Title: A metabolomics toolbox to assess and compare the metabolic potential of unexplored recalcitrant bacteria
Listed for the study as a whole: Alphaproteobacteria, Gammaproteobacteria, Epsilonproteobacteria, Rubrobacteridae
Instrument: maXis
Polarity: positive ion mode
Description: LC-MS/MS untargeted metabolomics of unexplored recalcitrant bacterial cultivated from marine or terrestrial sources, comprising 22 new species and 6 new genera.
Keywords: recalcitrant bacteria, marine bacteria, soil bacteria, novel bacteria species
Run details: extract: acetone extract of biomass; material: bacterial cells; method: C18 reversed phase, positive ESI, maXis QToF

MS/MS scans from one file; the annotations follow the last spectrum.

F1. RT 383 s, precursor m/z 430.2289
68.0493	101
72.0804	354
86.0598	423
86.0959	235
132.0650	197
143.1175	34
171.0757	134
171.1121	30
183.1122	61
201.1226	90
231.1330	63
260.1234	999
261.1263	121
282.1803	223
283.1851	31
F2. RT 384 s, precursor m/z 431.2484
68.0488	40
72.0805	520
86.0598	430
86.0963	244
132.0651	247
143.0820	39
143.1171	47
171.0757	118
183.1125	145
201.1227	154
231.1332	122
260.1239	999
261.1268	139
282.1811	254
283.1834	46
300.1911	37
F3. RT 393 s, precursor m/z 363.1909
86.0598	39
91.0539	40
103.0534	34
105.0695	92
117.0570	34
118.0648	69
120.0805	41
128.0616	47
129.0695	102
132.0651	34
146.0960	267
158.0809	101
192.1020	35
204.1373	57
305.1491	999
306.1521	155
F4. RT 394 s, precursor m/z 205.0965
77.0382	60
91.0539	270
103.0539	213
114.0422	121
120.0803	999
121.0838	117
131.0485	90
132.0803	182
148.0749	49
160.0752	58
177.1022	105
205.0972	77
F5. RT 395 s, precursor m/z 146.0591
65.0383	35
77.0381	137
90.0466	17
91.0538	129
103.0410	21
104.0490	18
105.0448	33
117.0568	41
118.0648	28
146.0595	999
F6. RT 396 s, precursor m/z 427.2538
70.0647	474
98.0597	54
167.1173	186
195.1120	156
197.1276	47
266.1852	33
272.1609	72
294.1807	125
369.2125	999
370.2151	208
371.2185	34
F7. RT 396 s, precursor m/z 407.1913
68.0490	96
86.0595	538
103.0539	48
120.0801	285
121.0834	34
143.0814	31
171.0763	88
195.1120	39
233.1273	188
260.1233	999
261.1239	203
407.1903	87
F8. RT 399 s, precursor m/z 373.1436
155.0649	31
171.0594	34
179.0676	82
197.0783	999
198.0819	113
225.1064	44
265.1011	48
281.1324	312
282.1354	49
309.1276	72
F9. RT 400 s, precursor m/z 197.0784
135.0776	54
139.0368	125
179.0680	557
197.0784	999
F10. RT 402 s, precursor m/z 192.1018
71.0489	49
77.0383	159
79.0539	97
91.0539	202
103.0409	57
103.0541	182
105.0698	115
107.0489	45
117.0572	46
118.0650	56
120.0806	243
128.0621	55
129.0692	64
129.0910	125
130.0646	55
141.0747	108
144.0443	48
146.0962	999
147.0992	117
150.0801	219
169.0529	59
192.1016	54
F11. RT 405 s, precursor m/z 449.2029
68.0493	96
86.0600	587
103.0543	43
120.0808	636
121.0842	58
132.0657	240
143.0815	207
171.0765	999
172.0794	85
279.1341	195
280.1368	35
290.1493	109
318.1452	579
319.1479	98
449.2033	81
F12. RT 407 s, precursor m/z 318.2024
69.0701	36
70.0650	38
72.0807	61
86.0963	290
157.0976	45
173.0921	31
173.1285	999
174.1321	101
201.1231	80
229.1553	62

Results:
F1 (430.2289): C18H32N5O7+; most likely C18H31N5O7 as [M+H]+. No structure assigned. Likely class: Carboxylic acids and derivatives.
Candidates for C18H31N5O7 [M+H]+, with the chance of each: CC(C)CC(NC(=O)CN)C(=O)N1CC(O)CC1C(=O)NCC(=O)NC(C)C(=O)O (in silico): 8%; CCC(C)C(NC(=O)CN)C(=O)N1CC(O)CC1C(=O)NCC(=O)NC(C)C(=O)O (in silico): 3%; none of these: 89%
Peak formulas, by exact mass: 68.0493 C4H6N+; 72.0804 C4H10N+; 86.0598 C4H8NO+; 86.0959 C5H12N+; 132.0650 C5H10NO3+; 171.0757 C7H11N2O3+; 183.1122 C9H15N2O2+; 201.1226 C9H17N2O3+; 231.1330 C10H19N2O4+; 260.1234 C10H18N3O5+; 282.1803 C14H24N3O3+
F2 (431.2484): C19H35N4O7+; most likely C19H34N4O7 as [M+H]+. No structure assigned. Likely class: Carboxylic acids and derivatives.
Candidates for C19H34N4O7 [M+H]+, with the chance of each: CCC(C)C(N)C(=O)NC(CO)C(=O)NC(C(=O)N1CC(O)CC1C(=O)O)C(C)C (in silico): 20%; none of these: 80%
Peak formulas, by exact mass: 68.0488 C4H6N+; 72.0805 C4H10N+; 86.0598 C4H8NO+; 86.0963 C5H12N+; 132.0651 C5H10NO3+; 143.1171 C7H15N2O+; 171.0757 C7H11N2O3+; 183.1125 C9H15N2O2+; 201.1227 C9H17N2O3+; 231.1332 C10H19N2O4+; 260.1239 C10H18N3O5+; 282.1811 C14H24N3O3+
F3 (363.1909): C19H27N2O5+; most likely C19H26N2O5 as [M+H]+. No structure assigned. Likely class: Carboxylic acids and derivatives.
Peak formulas, by exact mass: 91.0539 C7H7+; 105.0695 C8H9+; 118.0648 C8H8N+; 120.0805 C8H10N+; 129.0695 C10H9+; 146.0960 C10H12N+; 158.0809 C7H12NO3+; 204.1373 C13H18NO+; 305.1491 C16H21N2O4+
F4 (205.0965): C11H13N2O2+; most likely C11H12N2O2 as [M+H]+. No structure assigned. Likely class: Carboxylic acids and derivatives.
Candidates for C11H12N2O2 [M+H]+, with the chance of each: O=C1CNC(=O)C(Cc2ccccc2)N1: 35%; none of these: 65%
Peak formulas, by exact mass: 77.0382 C6H5+; 91.0539 C7H7+; 103.0539 C8H7+; 120.0803 C8H10N+; 131.0485 C9H7O+; 132.0803 C9H10N+; 148.0749 C9H10NO+; 160.0752 C10H10NO+; 177.1022 C10H13N2O+; 205.0972 C11H13N2O2+ (precursor)
F5 (146.0591): Ion formula C9H8NO+; adduct and structure open. Likely class: Quinolines and derivatives.
Peak formulas, by exact mass: 65.0383 C5H5+; 77.0381 C6H5+; 90.0466 C7H6+•; 91.0538 C7H7+; 103.0410 C7H5N+•; 104.0490 C7H6N+; 117.0568 C8H7N+•; 118.0648 C8H8N+; 146.0595 C9H8NO+ (precursor)
F6 (427.2538): No annotation.
F7 (407.1913): C19H27N4O6+; most likely C19H26N4O6 as [M+H]+. No structure assigned. Likely class: Carboxylic acids and derivatives.
Candidates for C19H26N4O6 [M+H]+, with the chance of each: CC(NC(=O)CNC(=O)C1CC(O)CN1C(=O)C(N)Cc1ccccc1)C(=O)O (in silico): 20%; none of these: 80%
Peak formulas, by exact mass: 68.0490 C4H6N+; 86.0595 C4H8NO+; 103.0539 C8H7+; 120.0801 C8H10N+; 171.0763 C7H11N2O3+; 233.1273 C13H17N2O2+; 260.1233 C10H18N3O5+; 407.1903 C19H27N4O6+ (precursor)
F8 (373.1436): No confident match or formula.
F9 (197.0784): Ion formula C8H14NaO4+; adduct and structure open.
Peak formulas, by exact mass: 135.0776 C7H12NaO+; 139.0368 C5H8NaO3+; 179.0680 C8H12NaO3+; 197.0784 C8H14NaO4+ (precursor)
F10 (192.1018): Ion formula C11H14NO2+; adduct and structure open.
Peak formulas, by exact mass: 71.0489 C4H7O+; 77.0383 C6H5+; 79.0539 C6H7+; 91.0539 C7H7+; 103.0541 C8H7+; 105.0698 C8H9+; 107.0489 C7H7O+; 118.0650 C8H8N+; 120.0806 C8H10N+; 129.0692 C10H9+; 130.0646 C9H8N+; 144.0443 C9H6NO+; 146.0962 C10H12N+; 192.1016 C11H14NO2+ (precursor)
F11 (449.2029): C21H29N4O7+; most likely C21H28N4O7 as [M+H]+. No structure assigned. Likely class: Carboxylic acids and derivatives.
Peak formulas, by exact mass: 68.0493 C4H6N+; 86.0600 C4H8NO+; 103.0543 C8H7+; 120.0808 C8H10N+; 132.0657 C5H10NO3+; 143.0815 C6H11N2O2+; 171.0765 C7H11N2O3+; 279.1341 C14H19N2O4+; 290.1493 C15H20N3O3+; 318.1452 C16H20N3O4+; 449.2033 C21H29N4O7+ (precursor)
F12 (318.2024): C14H28N3O5+; most likely C14H27N3O5 as [M+H]+. No structure assigned. Likely class: Carboxylic acids and derivatives.
Candidates for C14H27N3O5 [M+H]+, with the chance of each: Ser-Ile-Val, CCC(C)C(NC(=O)C(N)CO)C(=O)NC(C(=O)O)C(C)C: 35%; Ser-Leu-Val, CC(C)CC(NC(=O)C(N)CO)C(=O)NC(C(=O)O)C(C)C: 11%; none of these: 54%
Peak formulas, by exact mass: 72.0807 C4H10N+; 86.0963 C5H12N+; 157.0976 C7H13N2O2+; 173.1285 C8H17N2O2+; 201.1231 C9H17N2O3+; 229.1553 C11H21N2O3+
